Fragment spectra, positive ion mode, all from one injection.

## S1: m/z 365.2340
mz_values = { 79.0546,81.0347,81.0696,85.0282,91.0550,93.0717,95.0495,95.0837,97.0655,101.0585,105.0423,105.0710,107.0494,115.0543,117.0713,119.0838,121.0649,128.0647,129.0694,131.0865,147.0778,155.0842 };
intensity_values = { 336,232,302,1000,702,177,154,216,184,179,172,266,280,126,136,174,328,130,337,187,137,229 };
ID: Ion formula C21H33O5+; adduct and structure open. Retention time: 3.0 min.
Peak assignments: m/z 79.0546 C6H7+; m/z 81.0347 C5H5O+; m/z 81.0696 C6H9+; m/z 85.0282 C4H5O2+; m/z 91.0550 C7H7+; m/z 95.0495 C6H7O+; m/z 97.0655 C6H9O+; m/z 101.0585 C5H9O2+; m/z 105.0710 C8H9+; m/z 107.0494 C7H7O+; m/z 115.0543 C9H7+; m/z 121.0649 C8H9O+; m/z 129.0694 C10H9+; m/z 131.0865 C10H11+; m/z 155.0842 C12H11+

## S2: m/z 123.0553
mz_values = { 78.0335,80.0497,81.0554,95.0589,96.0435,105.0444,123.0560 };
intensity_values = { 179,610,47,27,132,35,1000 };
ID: Ion formula C6H7N2O+; adduct and structure open. Likely class: Pyridines and derivatives. Retention time: 3.0 min.
Peak assignments: m/z 78.0335 C5H4N+ (loss of CH3NO); m/z 80.0497 C5H6N+ (loss of HNCO); m/z 96.0435 C5H6NO+ (loss of HCN); m/z 105.0444 C6H5N2+ (loss of H2O); m/z 123.0560 precursor

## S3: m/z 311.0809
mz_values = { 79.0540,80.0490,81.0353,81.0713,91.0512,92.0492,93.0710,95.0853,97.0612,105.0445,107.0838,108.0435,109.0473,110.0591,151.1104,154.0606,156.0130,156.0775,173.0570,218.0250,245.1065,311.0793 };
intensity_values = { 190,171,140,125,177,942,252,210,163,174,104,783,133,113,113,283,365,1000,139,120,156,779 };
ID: Level 3: C12H14N4O4S | [M+H]+ | Sulfadimethoxine or isomer | COc1cc(NS(=O)(=O)c2ccc(N)cc2)nc(OC)n1 Alternative with the same formula: Sulfadoxine (COc1ncnc(NS(=O)(=O)c2ccc(N)cc2)c1OC). (Benzenoids / Benzene and substituted derivatives). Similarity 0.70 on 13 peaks. Retention time: 3.0 min.
Peak assignments: m/z 80.0490 C5H6N+; m/z 92.0492 C6H6N+; m/z 108.0435 C6H6NO+; m/z 110.0591 C6H8NO+; m/z 154.0606 C6H8N3O2+; m/z 156.0775 C6H10N3O2+; m/z 173.0570 C6H9N2O4+; m/z 311.0793 precursor

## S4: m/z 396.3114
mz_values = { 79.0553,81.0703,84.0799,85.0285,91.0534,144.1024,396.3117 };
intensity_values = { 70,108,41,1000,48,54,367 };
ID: Ion formula C23H42NO4+; adduct and structure open. Likely class: Fatty Acyls. Retention time: 3.1 min.
Peak assignments: m/z 79.0553 C6H7+; m/z 81.0703 C6H9+; m/z 84.0799 C5H10N+; m/z 85.0285 C4H5O2+; m/z 91.0534 C7H7+; m/z 144.1024 C7H14NO2+; m/z 396.3117 precursor

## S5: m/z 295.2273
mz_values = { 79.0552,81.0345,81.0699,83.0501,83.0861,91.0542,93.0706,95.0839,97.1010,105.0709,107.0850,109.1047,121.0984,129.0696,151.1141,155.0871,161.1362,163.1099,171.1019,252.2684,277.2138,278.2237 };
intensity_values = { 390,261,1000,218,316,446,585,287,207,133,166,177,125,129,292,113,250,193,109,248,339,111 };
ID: Ion formula probably C18H31O3+. Retention time: 3.2 min.
Peak assignments: m/z 79.0552 C6H7+; m/z 81.0345 C5H5O+; m/z 81.0699 C6H9+; m/z 83.0501 C5H7O+; m/z 83.0861 C6H11+; m/z 91.0542 C7H7+; m/z 93.0706 C7H9+; m/z 97.1010 C7H13+; m/z 105.0709 C8H9+; m/z 107.0850 C8H11+; m/z 129.0696 C10H9+; m/z 171.1019 C9H15O3+; m/z 277.2138 C18H29O2+ (loss of H2O)

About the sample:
Sample origin: Mus musculus
Acquired on: maXis
Study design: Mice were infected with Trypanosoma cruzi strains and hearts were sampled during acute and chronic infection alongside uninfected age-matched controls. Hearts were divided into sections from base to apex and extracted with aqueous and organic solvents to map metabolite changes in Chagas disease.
Material: heart tissue
Health: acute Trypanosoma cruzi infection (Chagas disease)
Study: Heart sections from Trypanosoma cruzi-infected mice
